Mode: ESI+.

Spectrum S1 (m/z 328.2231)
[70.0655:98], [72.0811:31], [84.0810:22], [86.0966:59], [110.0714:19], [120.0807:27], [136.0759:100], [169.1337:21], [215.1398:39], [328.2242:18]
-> Tentative composition C16H30N3O4+. Confidence 0.79. Eluted at 116 s.
Candidates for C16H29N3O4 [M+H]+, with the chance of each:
CCC(C)C(NC(=O)C1CCCN1C(=O)C(N)C(C)C)C(=O)O (0.05)
Diprotin B, CC(C)CC(NC(=O)C1CCCN1C(=O)C(N)C(C)C)C(=O)O (0.05)
Ile-Pro-Val, CCC(C)C(N)C(=O)N1CCCC1C(=O)NC(C(=O)O)C(C)C (0.05)
other (0.85)
Peaks:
70.0655 C4H8N+
72.0811 C4H10N+
84.0810 C5H10N+
86.0966 C5H12N+
110.0714 C5H8N3+
120.0807 C8H10N+
136.0759 C8H10NO+ (C8H20N2O3 lost)
169.1337 C9H17N2O+ (C7H13NO3 lost)
215.1398 C10H19N2O3+ (C6H11NO lost)
328.2242 C16H30N3O4+ (precursor)

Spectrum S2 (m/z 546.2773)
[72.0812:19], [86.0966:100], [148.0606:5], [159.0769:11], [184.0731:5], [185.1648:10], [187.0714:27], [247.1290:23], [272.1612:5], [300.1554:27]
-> Likely formula C23H39N5O10 ([M+H]+, ion C23H40N5O10+). Likely class: Carboxylic acids and derivatives. Confidence 0.96. Eluted at 94 s.
Candidates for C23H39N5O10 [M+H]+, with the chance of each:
CCC(C)C(NC(=O)C(CCC(=O)O)NC(=O)CN)C(=O)NC(C(=O)NC(CCC(=O)O)C(=O)O)C(C)C (in silico) (0.13)
other (0.87)
Peaks:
72.0812 C4H10N+
86.0966 C5H12N+
159.0769 C6H11N2O3+
185.1648 C10H21N2O+
187.0714 C7H11N2O4+
247.1290 C10H19N2O5+
272.1612 C12H22N3O4+
300.1554 C13H22N3O5+

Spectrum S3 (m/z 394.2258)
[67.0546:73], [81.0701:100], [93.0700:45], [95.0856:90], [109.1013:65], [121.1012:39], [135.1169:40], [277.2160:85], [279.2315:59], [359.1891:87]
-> Likely formula C18H32O6S ([M+NH4]+, ion C18H36NO6S+). Likely class: Fatty Acyls. Confidence 0.91. Eluted at 238 s.
Peaks:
67.0546 C5H7+
81.0701 C6H9+
93.0700 C7H9+
95.0856 C7H11+
109.1013 C8H13+
121.1012 C9H13+
135.1169 C10H15+
359.1891 C18H31O5S+ (H2O + NH3 lost)

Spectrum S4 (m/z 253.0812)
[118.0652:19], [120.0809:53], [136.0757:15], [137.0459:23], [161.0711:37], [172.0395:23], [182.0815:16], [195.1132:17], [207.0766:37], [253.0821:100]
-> Likely formula C11H12N2O5 ([M+H]+, ion C11H13N2O5+). Likely class: Carboxylic acids and derivatives. Confidence 0.91. Eluted at 26 s.
Candidates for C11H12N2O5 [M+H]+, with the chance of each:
NC(=O)C(=O)NC(Cc1ccc(O)cc1)C(=O)O (in silico) (0.11)
other (0.89)
Peaks:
118.0652 C8H8N+ (C3H5NO5 lost)
120.0809 C8H10N+ (C3H3NO5 lost)
136.0757 C8H10NO+ (C3H3NO4 lost)
137.0459 C4H9O5+ (C7H4N2 lost)
161.0711 C9H9N2O+ (C2H4O4 lost)
172.0395 C10H6NO2+ (CH7NO3 lost)
182.0815 C9H12NO3+ (C2HNO2 lost)
207.0766 C10H11N2O3+ (CH2O2 lost)
253.0821 C11H13N2O5+ (precursor)

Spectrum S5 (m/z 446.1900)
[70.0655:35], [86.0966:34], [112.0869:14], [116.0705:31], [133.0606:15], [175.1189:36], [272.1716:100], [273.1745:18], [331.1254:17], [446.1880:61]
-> Likely formula C17H27N5O9 ([M+H]+, ion C17H28N5O9+). Likely class: Carboxylic acids and derivatives. Confidence 0.92. Eluted at 29 s.
Peaks:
70.0655 C4H8N+
86.0966 C5H12N+
112.0869 C5H10N3+
116.0705 C5H10NO2+
133.0606 C4H9N2O3+
175.1189 C6H15N4O2+
272.1716 C11H22N5O3+ (C6H6O6 lost)
331.1254 C12H19N4O7+ (C5H9NO2 lost)
446.1880 C17H28N5O9+ (precursor)

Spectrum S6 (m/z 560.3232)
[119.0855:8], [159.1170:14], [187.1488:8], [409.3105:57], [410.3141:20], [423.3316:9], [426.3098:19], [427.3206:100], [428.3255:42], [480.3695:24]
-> The ion is C28H50NO8S+. Likely class: Steroids and steroid derivatives. Confidence 0.94. Eluted at 270 s.
Peaks:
119.0855 C9H11+
159.1170 C12H15+
187.1488 C14H19+
409.3105 C25H45O2S+ (C3H5NO6 lost)
426.3098 C20H44NO8+ (C8H6S lost)
427.3206 C25H47O3S+ (C3H3NO5 lost)
480.3695 C28H50NO5+ (SO3 lost)

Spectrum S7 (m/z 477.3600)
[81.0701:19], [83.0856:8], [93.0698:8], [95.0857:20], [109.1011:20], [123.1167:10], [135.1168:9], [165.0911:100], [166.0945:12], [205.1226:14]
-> The ion is C29H49O5+. Likely class: Prenol lipids. Confidence 1.00. Eluted at 294 s.
Peaks:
81.0701 C6H9+
83.0856 C6H11+
93.0698 C7H9+
95.0857 C7H11+
109.1011 C8H13+
123.1167 C9H15+
135.1168 C10H15+
165.0911 C10H13O2+
205.1226 C13H17O2+

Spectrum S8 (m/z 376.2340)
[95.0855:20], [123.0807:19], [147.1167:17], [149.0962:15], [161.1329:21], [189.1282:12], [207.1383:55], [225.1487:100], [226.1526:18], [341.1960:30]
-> Likely formula C18H30O7 ([M+NH4]+, ion C18H34NO7+). Confidence 0.93. Eluted at 204 s.
Peaks:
95.0855 C7H11+
123.0807 C8H11O+
147.1167 C11H15+
149.0962 C10H13O+
161.1329 C12H17+
189.1282 C13H17O+ (C5H17NO6 lost)
225.1487 C13H21O3+ (C5H13NO4 lost)
341.1960 C18H29O6+ (H2O + NH3 lost)

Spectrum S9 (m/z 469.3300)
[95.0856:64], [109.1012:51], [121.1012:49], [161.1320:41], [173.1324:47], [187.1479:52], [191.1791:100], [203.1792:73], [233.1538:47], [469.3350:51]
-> Level 3: related to the [M+H-H2O]+ ion of 3-O-acetyl-11-hydroxy-beta-boswellic acid, CC(=O)OC1CCC2(C)C(CCC3(C)C2C(O)C=C2C4C(C)C(C)CCC4(C)CCC23C)C1(C)C(=O)O, with -C2H4 (-28.0313 Da). Ion formula C30H45O4+. Treat the relationship as a lead only. Eluted at 285 s.
Peaks:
95.0856 C7H11+
109.1012 C8H13+
121.1012 C9H13+
161.1320 C12H17+
173.1324 C13H17+
187.1479 C14H19+
191.1791 C14H23+
203.1792 C15H23+
233.1538 C15H21O2+
469.3350 C30H45O4+ (precursor)

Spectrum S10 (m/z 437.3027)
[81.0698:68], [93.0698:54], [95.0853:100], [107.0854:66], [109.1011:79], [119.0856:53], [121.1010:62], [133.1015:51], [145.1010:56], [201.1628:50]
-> The ion is C27H42NaO3+. Another ion of the same compound would help confirm this. Confidence 0.92. Eluted at 296 s.
Peaks:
81.0698 C6H9+
93.0698 C7H9+
95.0853 C7H11+
107.0854 C8H11+
109.1011 C8H13+
119.0856 C9H11+
121.1010 C9H13+
133.1015 C10H13+
145.1010 C11H13+

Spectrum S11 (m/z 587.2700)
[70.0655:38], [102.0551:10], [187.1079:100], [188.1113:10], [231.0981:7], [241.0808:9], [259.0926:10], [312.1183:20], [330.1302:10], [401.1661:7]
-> Likely formula C24H38N6O11 ([M+H]+, ion C24H39N6O11+). Likely class: Polypeptides. Confidence 0.93. Eluted at 28 s.
Candidates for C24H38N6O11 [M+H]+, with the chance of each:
CC(NC(=O)C1CCCN1C(=O)C(C)NC(=O)C(C)NC(=O)C(CCC(=O)O)NC(=O)C(N)CCC(=O)O)C(=O)O (in silico) (0.20)
other (0.80)
Peaks:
70.0655 C4H8N+
102.0551 C4H8NO2+
187.1079 C8H15N2O3+
241.0808 C10H13N2O5+
312.1183 C13H18N3O6+
330.1302 C13H20N3O7+

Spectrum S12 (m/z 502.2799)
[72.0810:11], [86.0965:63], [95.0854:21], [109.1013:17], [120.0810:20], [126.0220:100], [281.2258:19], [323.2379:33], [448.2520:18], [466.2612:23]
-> Likely formula C25H43NO7S ([M+H]+, ion C25H44NO7S+). Likely class: Steroids and steroid derivatives. Confidence 0.93. Eluted at 169 s.
Candidates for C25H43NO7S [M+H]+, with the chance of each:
CC(CC(=O)NCCS(=O)(=O)O)C1CCC2C3C(O)C(O)C4CC(O)CCC4(C)C3CCC12C (in silico) (0.13)
CC(CC(=O)NCCS(=O)(=O)O)C1CCC2C3C(O)CC4CC(O)CCC4(C)C3CC(O)C12C (0.06)
CC12CCC(O)CC1CC(O)C1C2CCC2(C)C(C(CO)CC(=O)NCCS(=O)(=O)O)CCC12 (in silico) (0.03)
other (0.78)
Peaks:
72.0810 C4H10N+
86.0965 C5H12N+
95.0854 C7H11+
109.1013 C8H13+
120.0810 C8H10N+
126.0220 C2H8NO3S+
448.2520 C25H38NO4S+ (3 H2O lost)
466.2612 C25H40NO5S+ (2 H2O lost)

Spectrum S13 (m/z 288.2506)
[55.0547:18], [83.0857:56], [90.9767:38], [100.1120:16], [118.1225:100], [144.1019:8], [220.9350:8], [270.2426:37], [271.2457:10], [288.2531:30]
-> Likely formula C16H33NO3 ([M+H]+, ion C16H34NO3+). Likely class: Fatty Acyls. Confidence 0.97. Eluted at 266 s.
Peaks:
55.0547 C4H7+
83.0857 C6H11+
100.1120 C6H14N+ (C10H20O3 lost)
118.1225 C6H16NO+ (C10H18O2 lost)
144.1019 C7H14NO2+ (C9H20O lost)
270.2426 C16H32NO2+ (H2O lost)
288.2531 C16H34NO3+ (precursor)

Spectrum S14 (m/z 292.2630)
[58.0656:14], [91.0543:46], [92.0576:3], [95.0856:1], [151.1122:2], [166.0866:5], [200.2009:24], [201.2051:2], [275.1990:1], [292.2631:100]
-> Likely formula C19H34NO ([M]+, ion C19H34NO+). Likely class: Benzene and substituted derivatives. Confidence 0.96. Eluted at 196 s.
Candidates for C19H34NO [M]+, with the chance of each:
C[N+](C)(CCCCCCCCCCO)Cc1ccccc1 (in silico) (0.22)
other (0.78)
Peaks:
58.0656 C3H8N+
91.0543 C7H7+
151.1122 C10H15O+ (C9H19N lost)
200.2009 C12H26NO+ (C7H8 lost)
292.2631 C19H34NO+ (precursor)

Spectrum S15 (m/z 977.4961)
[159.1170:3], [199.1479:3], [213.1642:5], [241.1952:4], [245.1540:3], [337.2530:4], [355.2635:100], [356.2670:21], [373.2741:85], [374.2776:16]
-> The ion is C48H81O16S2+. Likely class: Steroids and steroid derivatives. Confidence 1.00. Eluted at 225 s.
Candidates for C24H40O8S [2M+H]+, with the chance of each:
Cholic acid 3-sulfate, CC(CCC(=O)O)C1CCC2C3C(O)CC4CC(OS(=O)(=O)O)CCC4(C)C3CC(O)C12C (0.13)
other (0.87)
Peaks:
213.1642 C16H21+

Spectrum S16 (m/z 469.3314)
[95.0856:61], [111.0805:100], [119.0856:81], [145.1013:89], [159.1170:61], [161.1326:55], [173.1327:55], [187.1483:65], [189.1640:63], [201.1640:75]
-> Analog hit: Betulonic acid | C=C(C)C1CCC2(C(=O)O)CCC3(C)C(CCC4C5(C)CCC(=O)C(C)(C)C5CCC43C)C12 | [M+H]+ | delta +13.9793 | +O -H2. Ion C30H45O4+, neutral C30H44O4. Probably CH2 oxidized to a carbonyl; the site is not known. The formula is firmer than the structure. Eluted at 197 s.
Peaks:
95.0856 C7H11+
119.0856 C9H11+
145.1013 C11H13+
159.1170 C12H15+
161.1326 C12H17+
173.1327 C13H17+
187.1483 C14H19+
189.1640 C14H21+
201.1640 C15H21+

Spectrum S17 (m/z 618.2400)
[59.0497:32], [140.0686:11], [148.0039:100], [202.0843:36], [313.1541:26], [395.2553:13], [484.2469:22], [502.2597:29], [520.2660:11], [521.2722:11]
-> Likely formula C26H45NO10S2 ([M+Na]+, ion C26H45NNaO10S2+). Likely class: Steroids and steroid derivatives. Confidence 0.96. Eluted at 273 s.
Peaks:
59.0497 C3H7O+
140.0686 C5H11NNaO2+
202.0843 C10H13NNaO2+
521.2722 C26H42NaO9+ (H3NOS2 lost)

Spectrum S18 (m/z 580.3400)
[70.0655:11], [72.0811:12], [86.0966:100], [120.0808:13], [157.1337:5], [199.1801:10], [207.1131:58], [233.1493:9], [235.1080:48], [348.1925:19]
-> Likely formula C28H45N5O8 ([M+H]+, ion C28H46N5O8+). Confidence 0.95. Eluted at 159 s.
Peaks:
70.0655 C4H8N+
72.0811 C4H10N+
86.0966 C5H12N+
120.0808 C8H10N+
157.1337 C8H17N2O+
199.1801 C11H23N2O+
207.1131 C11H15N2O2+
233.1493 C10H21N2O4+
235.1080 C12H15N2O3+
348.1925 C18H26N3O4+

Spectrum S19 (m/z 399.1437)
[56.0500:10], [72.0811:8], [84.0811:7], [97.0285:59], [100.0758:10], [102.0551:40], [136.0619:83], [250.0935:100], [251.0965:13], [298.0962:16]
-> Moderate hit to S-adenosyl-L-methionine, C[S+](CCC(N)C(=O)[O-])CC1OC(n2cnc3c(N)ncnc32)C(O)C1O; C15H22N6O5S as [M+H]+. The formula is firmer than the structure. Belongs to Nucleosides, nucleotides, and analogues > 5-deoxyribonucleosides. Eluted at 18 s.
Peaks:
56.0500 C3H6N+
97.0285 C5H5O2+
102.0551 C4H8NO2+
250.0935 C10H12N5O3+ (C5H11NO2S lost)

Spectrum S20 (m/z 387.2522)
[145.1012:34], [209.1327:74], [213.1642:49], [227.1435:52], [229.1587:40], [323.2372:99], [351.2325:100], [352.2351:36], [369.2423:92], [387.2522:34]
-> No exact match. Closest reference: 3-alpha-7-beta-12-keto, CC(CCC(=O)O)C1CCC2C3C(O)CC4CC(O)CCC4(C)C3CC(=O)C12C ([M+H-2H2O]+ 371.2581), shifted by +15.9949 (+O). Ion formula C24H35O4+. The scaffold is a hypothesis. Eluted at 228 s.
Peaks:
145.1012 C11H13+
209.1327 C16H17+ (C8H18O4 lost)
213.1642 C16H21+ (C8H14O4 lost)
227.1435 C16H19O+ (C8H16O3 lost)
229.1587 C16H21O+ (C8H14O3 lost)
323.2372 C23H31O+ (CH2O2 + H2O lost)
351.2325 C24H31O2+ (2 H2O lost)
369.2423 C24H33O3+ (H2O lost)
387.2522 C24H35O4+ (precursor)

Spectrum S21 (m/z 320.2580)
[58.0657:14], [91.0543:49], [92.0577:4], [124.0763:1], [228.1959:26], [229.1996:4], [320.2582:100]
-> Likely formula C20H34NO2 ([M]+, ion C20H34NO2+). Likely class: Benzene and substituted derivatives. Confidence 0.94. Eluted at 210 s.
Candidates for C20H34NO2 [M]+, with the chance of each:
C[N+](C)(CCCCCCCCCCC(=O)O)Cc1ccccc1 (in silico) (0.17)
other (0.83)
Peaks:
58.0657 C3H8N+
91.0543 C7H7+
228.1959 C13H26NO2+ (C7H8 lost)
320.2582 C20H34NO2+ (precursor)

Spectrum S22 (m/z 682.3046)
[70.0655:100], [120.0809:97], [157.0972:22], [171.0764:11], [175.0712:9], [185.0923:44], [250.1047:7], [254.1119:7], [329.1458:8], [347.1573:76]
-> Likely formula C29H43N7O12 ([M+H]+, ion C29H44N7O12+). Confidence 0.90. Eluted at 99 s.
Candidates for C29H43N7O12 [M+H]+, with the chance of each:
CC(O)C(NC(=O)C(N)CO)C(=O)NC(Cc1ccccc1)C(=O)N1CCCC1C(=O)NC(CO)C(=O)NC(CO)C(=O)NCC(=O)O (in silico) (0.14)
CC(O)C(N)C(=O)NC(CO)C(=O)NC(Cc1ccccc1)C(=O)N1CCCC1C(=O)NC(CO)C(=O)NC(CO)C(=O)NCC(=O)O (in silico) (0.03)
other (0.83)
Peaks:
70.0655 C4H8N+
120.0809 C8H10N+
157.0972 C7H13N2O2+
171.0764 C7H11N2O3+
185.0923 C8H13N2O3+

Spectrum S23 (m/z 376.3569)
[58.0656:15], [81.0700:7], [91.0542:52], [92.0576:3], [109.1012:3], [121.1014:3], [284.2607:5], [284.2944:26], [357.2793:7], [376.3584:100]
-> Likely formula C25H46NO ([M]+, ion C25H46NO+). Likely class: Benzene and substituted derivatives. Confidence 0.92. Eluted at 293 s.
Candidates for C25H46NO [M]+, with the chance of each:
C[N+](C)(CCCCCCCCCCCCCCCCO)Cc1ccccc1 (in silico) (0.18)
other (0.82)
Peaks:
58.0656 C3H8N+
81.0700 C6H9+
91.0542 C7H7+
109.1012 C8H13+
121.1014 C9H13+
284.2944 C18H38NO+ (C7H8 lost)
376.3584 C25H46NO+ (precursor)

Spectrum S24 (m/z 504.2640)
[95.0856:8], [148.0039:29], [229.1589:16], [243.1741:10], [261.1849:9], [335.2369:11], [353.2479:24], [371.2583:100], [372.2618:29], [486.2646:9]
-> The ion is C24H42NO8S+. Likely class: Steroids and steroid derivatives. Confidence 0.91. Eluted at 213 s.
Peaks:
95.0856 C7H11+
229.1589 C16H21O+
243.1741 C17H23O+
261.1849 C17H25O2+
353.2479 C21H37O2S+ (C3H5NO6 lost)
371.2583 C21H39O3S+ (C3H3NO5 lost)

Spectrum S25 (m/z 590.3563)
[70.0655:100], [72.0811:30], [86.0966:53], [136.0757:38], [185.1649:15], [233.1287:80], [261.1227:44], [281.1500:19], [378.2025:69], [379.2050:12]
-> Likely formula C30H47N5O7 ([M+H]+, ion C30H48N5O7+). Likely class: Polypeptides. Confidence 0.99. Eluted at 157 s.
Candidates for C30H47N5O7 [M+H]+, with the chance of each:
CC(C)CC(N)C(=O)NC(C(=O)N1CCCC1C(=O)NC(Cc1ccc(O)cc1)C(=O)NC(C(=O)O)C(C)C)C(C)C (in silico) (0.09)
CCC(C)C(NC(=O)C(N)C(C)C)C(=O)N1CCCC1C(=O)NC(Cc1ccc(O)cc1)C(=O)NC(C(=O)O)C(C)C (in silico) (0.06)
other (0.85)
Peaks:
70.0655 C4H8N+
72.0811 C4H10N+
86.0966 C5H12N+
136.0757 C8H10NO+
185.1649 C10H21N2O+
233.1287 C13H17N2O2+
261.1227 C14H17N2O3+
281.1500 C14H21N2O4+
378.2025 C19H28N3O5+

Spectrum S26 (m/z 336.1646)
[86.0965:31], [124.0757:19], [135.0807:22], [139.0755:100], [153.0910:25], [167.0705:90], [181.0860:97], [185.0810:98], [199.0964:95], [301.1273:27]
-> The ion is C14H26NO8+. Confidence 0.98. Eluted at 140 s.
Peaks:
135.0807 C9H11O+
139.0755 C8H11O2+ (C6H15NO6 lost)
153.0910 C9H13O2+ (C5H13NO6 lost)
167.0705 C9H11O3+ (C5H15NO5 lost)
181.0860 C10H13O3+ (C4H13NO5 lost)
185.0810 C9H13O4+ (C5H13NO4 lost)
199.0964 C10H15O4+ (C4H11NO4 lost)
301.1273 C14H21O7+ (H2O + NH3 lost)

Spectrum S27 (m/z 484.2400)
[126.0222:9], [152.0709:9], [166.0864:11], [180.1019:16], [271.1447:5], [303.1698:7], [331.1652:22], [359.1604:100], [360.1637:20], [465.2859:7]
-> Likely formula C26H33N3O6 ([M+H]+, ion C26H34N3O6+). Likely class: Tetrapyrroles and derivatives. Confidence 0.90. Eluted at 216 s.
Peaks:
152.0709 C8H10NO2+
166.0864 C9H12NO2+
180.1019 C10H14NO2+
271.1447 C16H19N2O2+
303.1698 C17H23N2O3+ (C9H11NO3 lost)
331.1652 C18H23N2O4+ (C8H11NO2 lost)
359.1604 C19H23N2O5+ (C7H11NO lost)

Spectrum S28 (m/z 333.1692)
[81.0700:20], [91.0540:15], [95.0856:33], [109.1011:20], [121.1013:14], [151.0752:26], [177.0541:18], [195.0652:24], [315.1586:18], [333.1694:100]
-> The ion is C19H25O5+. Confidence 0.99. Eluted at 292 s.
Peaks:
81.0700 C6H9+
91.0540 C7H7+
95.0856 C7H11+
109.1011 C8H13+
121.1013 C9H13+
151.0752 C9H11O2+ (C10H14O3 lost)
177.0541 C10H9O3+ (C9H16O2 lost)
195.0652 C10H11O4+ (C9H14O lost)
315.1586 C19H23O4+ (H2O lost)
333.1694 C19H25O5+ (precursor)

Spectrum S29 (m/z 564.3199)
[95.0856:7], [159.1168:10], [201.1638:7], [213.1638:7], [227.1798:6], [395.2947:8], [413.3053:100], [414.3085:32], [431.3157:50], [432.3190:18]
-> Likely formula C27H46O9S ([M+NH4]+, ion C27H50NO9S+). Likely class: Steroids and steroid derivatives. Confidence 0.98. Eluted at 231 s.
Peaks:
95.0856 C7H11+
159.1168 C12H15+
201.1638 C15H21+
213.1638 C16H21+
227.1798 C17H23+
395.2947 C24H43O2S+ (C3H7NO7 lost)
413.3053 C24H45O3S+ (C3H5NO6 lost)
431.3157 C24H47O4S+ (C3H3NO5 lost)

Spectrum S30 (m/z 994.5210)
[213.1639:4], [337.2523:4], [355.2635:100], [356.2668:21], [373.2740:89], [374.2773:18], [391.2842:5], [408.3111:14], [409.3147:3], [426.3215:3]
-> The ion is C48H84NO16S2+. Another ion of the same compound would help confirm this. Confidence 0.91. Eluted at 224 s.
Peaks:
337.2523 C24H33O+
391.2842 C24H39O4+

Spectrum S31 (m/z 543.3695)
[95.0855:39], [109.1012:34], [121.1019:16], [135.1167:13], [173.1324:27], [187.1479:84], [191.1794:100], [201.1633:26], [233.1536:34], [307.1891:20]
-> Likely formula C33H50O6 ([M+H]+, ion C33H51O6+). Likely class: Prenol lipids. Confidence 0.91. Eluted at 292 s.
Peaks:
95.0855 C7H11+
109.1012 C8H13+
121.1019 C9H13+
135.1167 C10H15+
173.1324 C13H17+
187.1479 C14H19+
191.1794 C14H23+
201.1633 C15H21+
233.1536 C15H21O2+
307.1891 C18H27O4+

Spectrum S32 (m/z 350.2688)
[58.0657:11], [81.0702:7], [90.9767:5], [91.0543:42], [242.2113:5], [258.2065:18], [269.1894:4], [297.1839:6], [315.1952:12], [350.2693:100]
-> The ion is C21H36NO3+. Confidence 0.92. Eluted at 167 s.
Peaks:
58.0657 C3H8N+
81.0702 C6H9+
91.0543 C7H7+
242.2113 C14H28NO2+ (C7H8O lost)
258.2065 C14H28NO3+ (C7H8 lost)
269.1894 C19H25O+ (C2H11NO2 lost)
350.2693 C21H36NO3+ (precursor)

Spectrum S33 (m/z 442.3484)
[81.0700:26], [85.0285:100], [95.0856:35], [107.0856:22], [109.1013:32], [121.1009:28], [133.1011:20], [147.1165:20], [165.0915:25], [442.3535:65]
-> The ion is C25H48NO5+. Confidence 0.97. Eluted at 275 s.
Peaks:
81.0700 C6H9+
85.0285 C4H5O2+
95.0856 C7H11+
107.0856 C8H11+
109.1013 C8H13+
121.1009 C9H13+
133.1011 C10H13+
147.1165 C11H15+
165.0915 C10H13O2+
442.3535 C25H48NO5+ (precursor)

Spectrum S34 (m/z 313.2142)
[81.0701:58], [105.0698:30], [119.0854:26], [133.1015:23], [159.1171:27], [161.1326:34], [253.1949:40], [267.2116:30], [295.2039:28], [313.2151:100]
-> The ion is C21H29O2+. Confidence 0.99. Eluted at 214 s.
Peaks:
81.0701 C6H9+
105.0698 C8H9+
119.0854 C9H11+ (C12H18O2 lost)
133.1015 C10H13+ (C11H16O2 lost)
159.1171 C12H15+ (C9H14O2 lost)
161.1326 C12H17+ (C9H12O2 lost)
253.1949 C19H25+ (C2H4O2 lost)
267.2116 C20H27+ (CH2O2 lost)
295.2039 C21H27O+ (H2O lost)
313.2151 C21H29O2+ (precursor)

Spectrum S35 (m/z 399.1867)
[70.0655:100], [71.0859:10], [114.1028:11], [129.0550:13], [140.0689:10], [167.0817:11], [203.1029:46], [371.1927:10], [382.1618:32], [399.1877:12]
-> The ion is C17H27N4O7+. Confidence 0.92. Eluted at 39 s.
Peaks:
70.0655 C4H8N+
71.0859 C5H11+
114.1028 C5H12N3+
129.0550 C6H9O3+
167.0817 C8H11N2O2+
203.1029 C8H15N2O4+ (C9H12N2O3 lost)
371.1927 C16H27N4O6+ (CO lost)
382.1618 C17H24N3O7+ (NH3 lost)
399.1877 C17H27N4O7+ (precursor)

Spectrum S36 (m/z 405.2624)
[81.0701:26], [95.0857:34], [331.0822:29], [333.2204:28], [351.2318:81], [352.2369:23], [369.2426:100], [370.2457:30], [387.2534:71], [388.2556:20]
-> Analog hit: Digitoxigenin | CC12CCC(O)CC1CCC1C2CCC2(C)C(C3=CC(=O)OC3)CCC12O | [M+H]+ | delta +30.0106 | +CH2O. Likely C24H36O5, observed as [M+H]+. The scaffold is a hypothesis. Eluted at 203 s.
Peaks:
81.0701 C6H9+
95.0857 C7H11+
351.2318 C24H31O2+ (3 H2O lost)
369.2426 C24H33O3+ (2 H2O lost)
387.2534 C24H35O4+ (H2O lost)

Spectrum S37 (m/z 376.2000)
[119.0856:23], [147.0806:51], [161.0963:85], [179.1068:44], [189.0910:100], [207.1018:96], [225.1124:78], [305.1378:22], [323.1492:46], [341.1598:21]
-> Likely formula C17H26O8 ([M+NH4]+, ion C17H30NO8+). Confidence 0.96. Eluted at 176 s.
Peaks:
119.0856 C9H11+
147.0806 C10H11O+
161.0963 C11H13O+
179.1068 C11H15O2+ (C6H15NO6 lost)
189.0910 C12H13O2+ (C5H17NO6 lost)
225.1124 C12H17O4+ (C5H13NO4 lost)
305.1378 C17H21O5+ (H9NO3 lost)
323.1492 C17H23O6+ (2 H2O + NH3 lost)
341.1598 C17H25O7+ (H2O + NH3 lost)

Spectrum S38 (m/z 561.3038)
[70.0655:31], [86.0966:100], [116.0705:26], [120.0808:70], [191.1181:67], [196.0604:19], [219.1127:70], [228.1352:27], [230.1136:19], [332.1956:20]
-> Likely formula C27H40N6O7 ([M+H]+, ion C27H41N6O7+). Likely class: Polypeptides. Confidence 0.94. Eluted at 145 s.
Peaks:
70.0655 C4H8N+
86.0966 C5H12N+
116.0705 C5H10NO2+
120.0808 C8H10N+
191.1181 C11H15N2O+
219.1127 C12H15N2O2+
228.1352 C10H18N3O3+
230.1136 C9H16N3O4+

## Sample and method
Organism: Mus musculus
Instrument: Q Exactive
Preparation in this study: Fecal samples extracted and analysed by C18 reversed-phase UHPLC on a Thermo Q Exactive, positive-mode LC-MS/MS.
Sample metadata: time: before sleep disruption; strain: C57BL/6N; latitude and longitude as deposited: 42.06 N, 87.67 W; medium: high-fat diet; treatment: sleep disruption; method: C18 RP UHPLC, Q Exactive, positive mode; material: feces
Project: ONR MouseStudy
Tags: Sleep Disruption
